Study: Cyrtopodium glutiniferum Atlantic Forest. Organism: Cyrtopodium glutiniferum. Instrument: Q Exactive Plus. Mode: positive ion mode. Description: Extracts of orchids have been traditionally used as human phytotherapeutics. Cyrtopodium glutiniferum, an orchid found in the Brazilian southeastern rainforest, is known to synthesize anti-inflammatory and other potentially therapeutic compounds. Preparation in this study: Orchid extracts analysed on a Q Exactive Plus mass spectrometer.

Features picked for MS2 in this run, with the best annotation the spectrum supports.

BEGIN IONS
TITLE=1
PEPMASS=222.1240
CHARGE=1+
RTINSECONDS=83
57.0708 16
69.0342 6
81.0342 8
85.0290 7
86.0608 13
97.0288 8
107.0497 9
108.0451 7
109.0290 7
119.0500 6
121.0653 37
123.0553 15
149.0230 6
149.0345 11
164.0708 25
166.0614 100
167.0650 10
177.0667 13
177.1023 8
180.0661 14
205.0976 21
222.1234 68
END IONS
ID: Tentative composition C11H16N3O2+. Estimated probability 0.87.
Peaks: 57.0708 C4H9+ | 69.0342 C4H5O+ | 81.0342 C5H5O+ | 85.0290 C4H5O2+ | 86.0608 C4H8NO+ | 97.0288 C5H5O2+ | 107.0497 C7H7O+ | 108.0451 C6H6NO+ | 109.0290 C6H5O2+ | 119.0500 C8H7O+ | 121.0653 C8H9O+ | 123.0553 C6H7N2O+ | 149.0345 C7H5N2O2+ | 164.0708 C9H10NO2+ | 166.0614 C7H8N3O2+ | 177.0667 C9H9N2O2+ | 177.1023 C10H13N2O+ | 205.0976 C11H13N2O2+ | 222.1234 C11H16N3O2+ precursor

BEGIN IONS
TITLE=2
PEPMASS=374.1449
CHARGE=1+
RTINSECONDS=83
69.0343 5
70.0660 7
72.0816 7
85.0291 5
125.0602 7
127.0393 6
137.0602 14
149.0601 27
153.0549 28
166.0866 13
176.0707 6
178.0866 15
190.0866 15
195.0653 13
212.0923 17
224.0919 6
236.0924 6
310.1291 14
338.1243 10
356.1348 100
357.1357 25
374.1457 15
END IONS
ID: Composition C16H24NO9+; not identified further. Estimated probability 0.99.
Peaks: 69.0343 C4H5O+ | 70.0660 C4H8N+ | 72.0816 C4H10N+ | 85.0291 C4H5O2+ | 125.0602 C7H9O2+ | 127.0393 C6H7O3+ | 137.0602 C8H9O2+ | 149.0601 C9H9O2+ | 153.0549 C8H9O3+ | 166.0866 C9H12NO2+ | 176.0707 C10H10NO2+ | 178.0866 C10H12NO2+ | 190.0866 C11H12NO2+ | 195.0653 C10H11O4+ | 212.0923 C10H14NO4+ | 224.0919 C11H14NO4+ | 236.0924 C12H14NO4+ | 310.1291 C15H20NO6+ | 338.1243 C16H20NO7+ | 356.1348 C16H22NO8+ | 374.1457 C16H24NO9+ precursor

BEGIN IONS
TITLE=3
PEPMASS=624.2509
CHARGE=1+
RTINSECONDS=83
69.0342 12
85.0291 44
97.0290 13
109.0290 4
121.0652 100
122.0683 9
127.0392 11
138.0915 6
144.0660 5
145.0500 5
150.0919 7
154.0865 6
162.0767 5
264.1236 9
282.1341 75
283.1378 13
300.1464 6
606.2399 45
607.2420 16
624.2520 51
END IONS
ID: Likely formula C26H41NO16 ([M+H]+, ion C26H42NO16+). Likely class: Organooxygen compounds. Estimated probability 0.99.
Peaks: 69.0342 C4H5O+ | 85.0291 C4H5O2+ | 97.0290 C5H5O2+ | 109.0290 C6H5O2+ | 121.0652 C8H9O+ | 127.0392 C6H7O3+ | 138.0915 C8H12NO+ | 144.0660 C6H10NO3+ | 145.0500 C6H9O4+ | 150.0919 C9H12NO+ | 154.0865 C8H12NO2+ | 162.0767 C6H12NO4+ | 264.1236 C14H18NO4+ | 282.1341 C14H20NO5+ | 300.1464 C14H22NO6+ | 624.2520 C26H42NO16+ precursor

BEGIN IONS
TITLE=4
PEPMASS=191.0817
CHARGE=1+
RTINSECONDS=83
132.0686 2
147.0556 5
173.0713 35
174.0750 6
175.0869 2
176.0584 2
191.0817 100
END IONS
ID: Likely formula C10H10N2O2 ([M+H]+, ion C10H11N2O2+). Estimated probability 0.93.
Ranked candidates for C10H10N2O2 [M+H]+: 20% 2-[(1S)-1-hydroxyethyl]-1H-quinazolin-4-one, CC(O)c1nc(O)c2ccccc2n1 | 80% something else
Peaks: 147.0556 C8H7N2O+ | 173.0713 C10H9N2O+ | 191.0817 C10H11N2O2+ precursor

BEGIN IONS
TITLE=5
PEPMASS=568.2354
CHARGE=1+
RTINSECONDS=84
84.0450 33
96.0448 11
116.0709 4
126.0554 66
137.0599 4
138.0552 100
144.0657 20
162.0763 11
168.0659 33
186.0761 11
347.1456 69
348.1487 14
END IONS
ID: Likely formula C22H37N3O14 ([M+H]+, ion C22H38N3O14+). Likely class: Organooxygen compounds. Estimated probability 0.97.
Ranked candidates for C22H37N3O14 [M+H]+: 11% (NAG)(NAM)-A, CC(=O)NC1C(OC2C(CO)OC(O)C(NC(C)=O)C2OC(C)C(=O)NC(C)C(=O)O)OC(CO)C(O)C1O | 5% CC(=O)NC1C(O)OC(CO)C(OC2OC(CO)C(O)C(OC(C)C(=O)NC(C)C(=O)O)C2NC(C)=O)C1O (in silico) | 84% something else
Peaks: 84.0450 C4H6NO+ | 96.0448 C5H6NO+ | 116.0709 C5H10NO2+ | 126.0554 C6H8NO2+ | 137.0599 C8H9O2+ | 138.0552 C7H8NO2+ | 144.0657 C6H10NO3+ | 162.0763 C6H12NO4+ | 168.0659 C8H10NO3+ | 186.0761 C8H12NO4+ | 347.1456 C14H23N2O8+

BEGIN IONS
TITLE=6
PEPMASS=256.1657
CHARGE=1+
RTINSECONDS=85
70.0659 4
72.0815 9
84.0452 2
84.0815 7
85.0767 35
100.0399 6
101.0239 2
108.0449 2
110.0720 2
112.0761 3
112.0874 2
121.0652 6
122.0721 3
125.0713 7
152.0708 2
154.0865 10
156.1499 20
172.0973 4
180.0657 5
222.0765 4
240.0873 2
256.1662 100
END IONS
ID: Tentative composition C12H22N3O3+. Another ion of the same compound would help confirm this. Estimated probability 0.56.
Peaks: 70.0659 C4H8N+ | 72.0815 C4H10N+ | 84.0452 C4H6NO+ | 84.0815 C5H10N+ | 85.0767 C4H9N2+ | 100.0399 C4H6NO2+ | 101.0239 C4H5O3+ | 108.0449 C6H6NO+ | 110.0720 C5H8N3+ | 112.0761 C6H10NO+ | 112.0874 C5H10N3+ | 121.0652 C8H9O+ | 122.0721 C6H8N3+ | 125.0713 C6H9N2O+ | 152.0708 C8H10NO2+ | 154.0865 C8H12NO2+ | 156.1499 C8H18N3+ | 172.0973 C8H14NO3+ | 256.1662 C12H22N3O3+ precursor

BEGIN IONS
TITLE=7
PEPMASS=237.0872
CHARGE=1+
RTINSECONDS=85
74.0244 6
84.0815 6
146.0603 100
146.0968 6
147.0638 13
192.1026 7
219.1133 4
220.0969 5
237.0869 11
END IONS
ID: Composition C11H13N2O4+; not identified further. Estimated probability 0.99.
Ranked candidates for C11H12N2O4 [M+H]+: 34% 3-(3-hydroxy-2-oxo-2,3-dihydro-1H-indol-3-yl)-alanine, NC(CC1(O)C(=O)Nc2ccccc21)C(=O)O | 6% O=C(O)C(Cc1c[nH]c2ccc(O)cc12)NO | 4% Formylkynurenine, NC(CC(=O)c1ccccc1NC=O)C(=O)O | 56% something else
Peaks: 74.0244 C2H4NO2+ | 84.0815 C5H10N+ | 146.0603 C9H8NO+ | 146.0968 C10H12N+ | 237.0869 C11H13N2O4+ precursor

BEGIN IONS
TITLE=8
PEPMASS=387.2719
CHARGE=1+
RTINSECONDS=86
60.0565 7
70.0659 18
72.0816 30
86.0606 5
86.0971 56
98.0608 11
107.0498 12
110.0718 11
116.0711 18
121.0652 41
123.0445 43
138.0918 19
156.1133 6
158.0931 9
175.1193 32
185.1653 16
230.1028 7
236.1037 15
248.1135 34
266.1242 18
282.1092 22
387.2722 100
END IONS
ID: Likely formula C17H34N6O4 ([M+H]+, ion C17H35N6O4+). Likely class: Polypeptides. Estimated probability 0.99.
Peaks: 70.0659 C4H8N+ | 72.0816 C4H10N+ | 86.0606 C4H8NO+ | 86.0971 C5H12N+ | 98.0608 C5H8NO+ | 107.0498 C7H7O+ | 110.0718 C5H8N3+ | 116.0711 C5H10NO2+ | 121.0652 C8H9O+ | 123.0445 C7H7O2+ | 138.0918 C8H12NO+ | 156.1133 C7H14N3O+ | 158.0931 C6H12N3O2+ | 175.1193 C6H15N4O2+ | 185.1653 C10H21N2O+ | 230.1028 C8H14N4O4+• | 387.2722 C17H35N6O4+ precursor

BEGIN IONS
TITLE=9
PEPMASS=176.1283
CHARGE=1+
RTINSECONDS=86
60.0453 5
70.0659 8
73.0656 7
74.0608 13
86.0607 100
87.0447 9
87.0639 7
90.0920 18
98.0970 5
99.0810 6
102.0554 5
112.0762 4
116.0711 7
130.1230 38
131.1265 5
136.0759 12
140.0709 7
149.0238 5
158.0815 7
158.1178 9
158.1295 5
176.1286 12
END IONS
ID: Likely formula C8H17NO3 ([M+H]+, ion C8H18NO3+). Estimated probability 0.94.
Peaks: 60.0453 C2H6NO+ | 70.0659 C4H8N+ | 73.0656 C4H9O+ | 74.0608 C3H8NO+ | 86.0607 C4H8NO+ | 87.0447 C4H7O2+ | 90.0920 C4H12NO+ | 98.0970 C6H12N+ | 99.0810 C6H11O+ | 102.0554 C4H8NO2+ | 112.0762 C6H10NO+ | 116.0711 C5H10NO2+ | 130.1230 C7H16NO+ | 158.1178 C8H16NO2+ | 176.1286 C8H18NO3+ precursor

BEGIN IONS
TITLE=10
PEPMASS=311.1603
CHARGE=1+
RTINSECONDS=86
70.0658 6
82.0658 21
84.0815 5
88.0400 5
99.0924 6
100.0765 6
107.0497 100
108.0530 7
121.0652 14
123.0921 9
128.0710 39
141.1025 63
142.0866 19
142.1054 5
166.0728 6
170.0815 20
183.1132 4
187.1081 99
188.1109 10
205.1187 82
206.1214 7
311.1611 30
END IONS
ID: Likely formula C15H22N2O5 ([M+H]+, ion C15H23N2O5+). Estimated probability 0.89.
Peaks: 70.0658 C4H8N+ | 82.0658 C5H8N+ | 84.0815 C5H10N+ | 88.0400 C3H6NO2+ | 99.0924 C5H11N2+ | 100.0765 C5H10NO+ | 107.0497 C7H7O+ | 121.0652 C8H9O+ | 123.0921 C7H11N2+ | 128.0710 C6H10NO2+ | 141.1025 C7H13N2O+ | 142.0866 C7H12NO2+ | 170.0815 C8H12NO3+ | 183.1132 C9H15N2O2+ | 187.1081 C8H15N2O3+ | 205.1187 C8H17N2O4+ | 311.1611 C15H23N2O5+ precursor

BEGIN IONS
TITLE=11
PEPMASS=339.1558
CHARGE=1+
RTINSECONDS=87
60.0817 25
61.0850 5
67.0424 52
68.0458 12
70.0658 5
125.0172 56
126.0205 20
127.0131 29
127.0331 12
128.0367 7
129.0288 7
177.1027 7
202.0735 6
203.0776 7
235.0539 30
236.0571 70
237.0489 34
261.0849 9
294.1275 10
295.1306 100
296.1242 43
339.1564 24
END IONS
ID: No confident match or formula.

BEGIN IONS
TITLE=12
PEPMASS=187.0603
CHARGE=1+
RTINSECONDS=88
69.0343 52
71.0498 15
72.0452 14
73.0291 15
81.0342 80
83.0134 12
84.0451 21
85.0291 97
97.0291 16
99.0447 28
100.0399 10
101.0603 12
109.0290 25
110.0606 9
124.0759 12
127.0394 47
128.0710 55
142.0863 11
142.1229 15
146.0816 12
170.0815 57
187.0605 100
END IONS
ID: Composition C8H11O5+; not identified further. May be an in-source fragment. Estimated probability 0.99.
Peaks: 69.0343 C4H5O+ | 71.0498 C4H7O+ | 73.0291 C3H5O2+ | 81.0342 C5H5O+ | 83.0134 C4H3O2+ | 85.0291 C4H5O2+ | 97.0291 C5H5O2+ | 99.0447 C5H7O2+ | 101.0603 C5H9O2+ | 109.0290 C6H5O2+ | 127.0394 C6H7O3+ | 187.0605 C8H11O5+ precursor

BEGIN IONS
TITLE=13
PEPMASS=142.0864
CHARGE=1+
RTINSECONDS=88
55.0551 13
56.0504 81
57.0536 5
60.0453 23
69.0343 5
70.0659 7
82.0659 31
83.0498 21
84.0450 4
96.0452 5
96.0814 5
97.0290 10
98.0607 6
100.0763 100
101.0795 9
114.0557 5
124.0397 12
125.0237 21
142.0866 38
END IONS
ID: Composition C7H12NO2+; not identified further. Estimated probability 1.00.
Peaks: 55.0551 C4H7+ | 56.0504 C3H6N+ | 60.0453 C2H6NO+ | 69.0343 C4H5O+ | 70.0659 C4H8N+ | 82.0659 C5H8N+ | 83.0498 C5H7O+ | 84.0450 C4H6NO+ | 96.0452 C5H6NO+ | 96.0814 C6H10N+ | 97.0290 C5H5O2+ | 98.0607 C5H8NO+ | 100.0763 C5H10NO+ | 114.0557 C5H8NO2+ | 142.0866 C7H12NO2+ precursor

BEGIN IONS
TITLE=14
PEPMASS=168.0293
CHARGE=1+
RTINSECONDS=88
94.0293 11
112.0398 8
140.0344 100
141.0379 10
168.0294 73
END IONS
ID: Composition C7H6NO4+; not identified further. Estimated probability 1.00.
Peaks: 94.0293 C5H4NO+ | 112.0398 C5H6NO2+ | 140.0344 C6H6NO3+ | 168.0294 C7H6NO4+ precursor

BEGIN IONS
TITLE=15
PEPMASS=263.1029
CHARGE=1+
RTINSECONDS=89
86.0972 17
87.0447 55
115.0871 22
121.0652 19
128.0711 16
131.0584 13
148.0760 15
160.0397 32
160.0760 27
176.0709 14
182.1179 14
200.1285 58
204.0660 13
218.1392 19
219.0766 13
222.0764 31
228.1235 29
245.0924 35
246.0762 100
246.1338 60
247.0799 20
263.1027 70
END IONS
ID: Composition C13H15N2O4+; not identified further. Estimated probability 0.98.
Peaks: 87.0447 C4H7O2+ | 115.0871 C5H11N2O+ | 121.0652 C8H9O+ | 128.0711 C6H10NO2+ | 148.0760 C9H10NO+ | 160.0397 C9H6NO2+ | 160.0760 C10H10NO+ | 176.0709 C10H10NO2+ | 204.0660 C11H10NO3+ | 219.0766 C11H11N2O3+ | 222.0764 C11H12NO4+ | 245.0924 C13H13N2O3+ | 246.0762 C13H12NO4+ | 263.1027 C13H15N2O4+ precursor

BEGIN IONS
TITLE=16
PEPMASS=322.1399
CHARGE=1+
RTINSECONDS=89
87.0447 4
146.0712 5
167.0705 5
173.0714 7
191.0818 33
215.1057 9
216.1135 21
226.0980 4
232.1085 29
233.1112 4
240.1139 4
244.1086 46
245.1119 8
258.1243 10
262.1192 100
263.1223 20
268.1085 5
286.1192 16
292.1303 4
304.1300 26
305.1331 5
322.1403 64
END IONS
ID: Likely formula C15H19N3O5 ([M+H]+, ion C15H20N3O5+). Estimated probability 0.96.
Peaks: 87.0447 C4H7O2+ | 146.0712 C8H8N3+ | 167.0705 C9H11O3+ | 173.0714 C10H9N2O+ | 191.0818 C10H11N2O2+ | 216.1135 C12H14N3O+ | 226.0980 C13H12N3O+ | 232.1085 C12H14N3O2+ | 240.1139 C14H14N3O+ | 244.1086 C13H14N3O2+ | 258.1243 C14H16N3O2+ | 262.1192 C13H16N3O3+ | 268.1085 C15H14N3O2+ | 286.1192 C15H16N3O3+ | 292.1303 C14H18N3O4+ | 304.1300 C15H18N3O4+ | 322.1403 C15H20N3O5+ precursor

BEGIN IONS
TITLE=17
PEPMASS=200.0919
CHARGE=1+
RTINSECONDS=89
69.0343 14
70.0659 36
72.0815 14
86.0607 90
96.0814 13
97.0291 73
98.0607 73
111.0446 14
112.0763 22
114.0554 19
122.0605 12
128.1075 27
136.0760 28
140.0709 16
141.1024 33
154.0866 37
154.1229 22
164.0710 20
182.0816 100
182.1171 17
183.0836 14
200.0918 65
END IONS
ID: Composition C9H14NO4+; not identified further. Estimated probability 1.00.
Ranked candidates for C9H13NO4 [M+H]+: 10% 4-[[(E)-4-oxopent-2-enoyl]amino]butanoic acid, CC(=O)C=CC(=O)NCCCC(=O)O | 90% something else
Peaks: 69.0343 C4H5O+ | 70.0659 C4H8N+ | 72.0815 C4H10N+ | 86.0607 C4H8NO+ | 96.0814 C6H10N+ | 97.0291 C5H5O2+ | 98.0607 C5H8NO+ | 111.0446 C6H7O2+ | 112.0763 C6H10NO+ | 114.0554 C5H8NO2+ | 122.0605 C7H8NO+ | 128.1075 C7H14NO+ | 136.0760 C8H10NO+ | 140.0709 C7H10NO2+ | 154.0866 C8H12NO2+ | 164.0710 C9H10NO2+ | 182.0816 C9H12NO3+ | 200.0918 C9H14NO4+ precursor

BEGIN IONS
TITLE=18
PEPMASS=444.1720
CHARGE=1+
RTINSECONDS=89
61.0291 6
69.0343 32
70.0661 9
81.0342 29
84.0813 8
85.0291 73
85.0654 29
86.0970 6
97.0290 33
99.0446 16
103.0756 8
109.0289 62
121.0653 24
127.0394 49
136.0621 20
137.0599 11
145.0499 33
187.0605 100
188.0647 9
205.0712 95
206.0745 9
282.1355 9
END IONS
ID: Likely formula C16H26O13 ([M+NH4]+, ion C16H30NO13+). Estimated probability 0.98.
Ranked candidates for C16H26O13 [M+NH4]+: 10% CC(=O)OCC1OC(OC2OC(COC(C)=O)C(O)C(O)C2O)C(O)C(O)C1O | 5% CC(=O)OCC1OC(OC2C(COC(C)=O)OC(O)C(O)C2O)C(O)C(O)C1O | 4% 6',6''-diacetyl-beta-sophorose, CC(=O)OCC1OC(OC2C(O)OC(COC(C)=O)C(O)C2O)C(O)C(O)C1O | 81% something else
Peaks: 61.0291 C2H5O2+ | 69.0343 C4H5O+ | 81.0342 C5H5O+ | 85.0291 C4H5O2+ | 85.0654 C5H9O+ | 97.0290 C5H5O2+ | 99.0446 C5H7O2+ | 103.0756 C5H11O2+ | 109.0289 C6H5O2+ | 121.0653 C8H9O+ | 127.0394 C6H7O3+ | 137.0599 C8H9O2+ | 145.0499 C6H9O4+ | 187.0605 C8H11O5+ | 205.0712 C8H13O6+ | 282.1355 C14H20NO5+

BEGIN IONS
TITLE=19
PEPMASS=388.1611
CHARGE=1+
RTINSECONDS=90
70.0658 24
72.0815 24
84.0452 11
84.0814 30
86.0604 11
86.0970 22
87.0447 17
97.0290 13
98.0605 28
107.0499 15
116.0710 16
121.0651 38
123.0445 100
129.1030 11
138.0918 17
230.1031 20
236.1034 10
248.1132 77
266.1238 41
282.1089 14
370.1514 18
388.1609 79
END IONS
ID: Tentative composition C17H26NO9+. Estimated probability 0.71.
Peaks: 70.0658 C4H8N+ | 72.0815 C4H10N+ | 84.0452 C4H6NO+ | 84.0814 C5H10N+ | 86.0604 C4H8NO+ | 86.0970 C5H12N+ | 87.0447 C4H7O2+ | 97.0290 C5H5O2+ | 98.0605 C5H8NO+ | 107.0499 C7H7O+ | 116.0710 C5H10NO2+ | 121.0651 C8H9O+ | 123.0445 C7H7O2+ | 138.0918 C8H12NO+ | 230.1031 C10H16NO5+ | 248.1132 C10H18NO6+ | 266.1238 C10H20NO7+ | 370.1514 C17H24NO8+ | 388.1609 C17H26NO9+ precursor

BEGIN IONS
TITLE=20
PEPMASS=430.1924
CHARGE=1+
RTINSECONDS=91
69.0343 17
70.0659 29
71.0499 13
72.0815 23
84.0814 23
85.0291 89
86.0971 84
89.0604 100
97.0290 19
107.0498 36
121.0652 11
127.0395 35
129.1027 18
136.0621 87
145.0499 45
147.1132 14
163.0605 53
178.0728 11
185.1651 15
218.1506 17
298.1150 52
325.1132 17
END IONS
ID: Composition C16H32NO12+; not identified further. Estimated probability 0.99.
Peaks: 69.0343 C4H5O+ | 71.0499 C4H7O+ | 85.0291 C4H5O2+ | 89.0604 C4H9O2+ | 97.0290 C5H5O2+ | 107.0498 C7H7O+ | 121.0652 C8H9O+ | 127.0395 C6H7O3+ | 145.0499 C6H9O4+ | 163.0605 C6H11O5+ | 298.1150 C10H20NO9+

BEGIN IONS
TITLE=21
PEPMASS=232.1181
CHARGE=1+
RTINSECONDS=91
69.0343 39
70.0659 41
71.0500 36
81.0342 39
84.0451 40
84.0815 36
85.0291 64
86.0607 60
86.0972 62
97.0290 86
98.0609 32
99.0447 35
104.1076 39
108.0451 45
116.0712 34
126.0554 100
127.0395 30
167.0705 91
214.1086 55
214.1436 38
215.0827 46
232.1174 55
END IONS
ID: Unknown.

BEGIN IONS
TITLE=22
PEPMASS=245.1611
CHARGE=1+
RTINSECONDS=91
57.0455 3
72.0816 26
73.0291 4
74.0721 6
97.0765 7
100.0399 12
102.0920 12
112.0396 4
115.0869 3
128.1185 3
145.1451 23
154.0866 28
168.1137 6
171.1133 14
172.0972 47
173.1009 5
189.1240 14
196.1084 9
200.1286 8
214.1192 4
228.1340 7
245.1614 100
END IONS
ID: Likely formula C10H20N4O3 ([M+H]+, ion C10H21N4O3+). Estimated probability 0.94.
Peaks: 57.0455 C2H5N2+ | 72.0816 C4H10N+ | 73.0291 C3H5O2+ | 97.0765 C5H9N2+ | 100.0399 C4H6NO2+ | 102.0920 C5H12NO+ | 112.0396 C5H6NO2+ | 115.0869 C5H11N2O+ | 128.1185 C6H14N3+ | 145.1451 C6H17N4+ | 154.0866 C8H12NO2+ | 168.1137 C8H14N3O+ | 171.1133 C8H15N2O2+ | 172.0972 C8H14NO3+ | 189.1240 C8H17N2O3+ | 196.1084 C9H14N3O2+ | 214.1192 C9H16N3O3+ | 245.1614 C10H21N4O3+ precursor

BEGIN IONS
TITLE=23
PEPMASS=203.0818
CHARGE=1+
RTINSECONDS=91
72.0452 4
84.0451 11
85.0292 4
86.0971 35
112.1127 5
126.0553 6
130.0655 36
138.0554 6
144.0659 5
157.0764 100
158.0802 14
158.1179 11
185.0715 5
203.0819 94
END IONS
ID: Composition C11H11N2O2+; not identified further. Estimated probability 1.00.
Ranked candidates for C11H10N2O2 [M+H]+: 7% Imino-tryptophan, N=C(Cc1c[nH]c2ccccc12)C(=O)O | 4% 1,2,3,6-tetrahydropyrrolo[3,2-e]indole-2-carboxylic acid, O=C(O)C1Cc2c(ccc3[nH]ccc23)N1 | 89% something else
Peaks: 72.0452 C3H6NO+ | 84.0451 C4H6NO+ | 85.0292 C4H5O2+ | 126.0553 C6H8NO2+ | 130.0655 C9H8N+ | 138.0554 C7H8NO2+ | 157.0764 C10H9N2+ | 185.0715 C11H9N2O+ | 203.0819 C11H11N2O2+ precursor

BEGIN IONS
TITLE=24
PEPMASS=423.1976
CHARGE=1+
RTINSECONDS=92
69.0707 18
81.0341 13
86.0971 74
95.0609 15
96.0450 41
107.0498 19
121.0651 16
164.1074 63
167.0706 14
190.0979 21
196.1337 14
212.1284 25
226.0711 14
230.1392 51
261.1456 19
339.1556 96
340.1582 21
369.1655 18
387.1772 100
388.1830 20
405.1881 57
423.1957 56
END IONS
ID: No annotation.

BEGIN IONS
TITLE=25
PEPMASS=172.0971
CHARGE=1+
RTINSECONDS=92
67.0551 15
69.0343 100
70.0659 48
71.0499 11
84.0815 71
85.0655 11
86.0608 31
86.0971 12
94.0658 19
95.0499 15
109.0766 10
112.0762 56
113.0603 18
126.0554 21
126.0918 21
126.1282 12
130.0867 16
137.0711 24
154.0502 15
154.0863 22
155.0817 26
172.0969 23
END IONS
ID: Composition C8H14NO3+; not identified further. Estimated probability 0.99.
Peaks: 67.0551 C5H7+ | 69.0343 C4H5O+ | 70.0659 C4H8N+ | 71.0499 C4H7O+ | 84.0815 C5H10N+ | 85.0655 C5H9O+ | 86.0608 C4H8NO+ | 86.0971 C5H12N+ | 94.0658 C6H8N+ | 95.0499 C6H7O+ | 112.0762 C6H10NO+ | 113.0603 C6H9O2+ | 126.0554 C6H8NO2+ | 126.0918 C7H12NO+ | 130.0867 C6H12NO2+ | 154.0863 C8H12NO2+ | 172.0969 C8H14NO3+ precursor
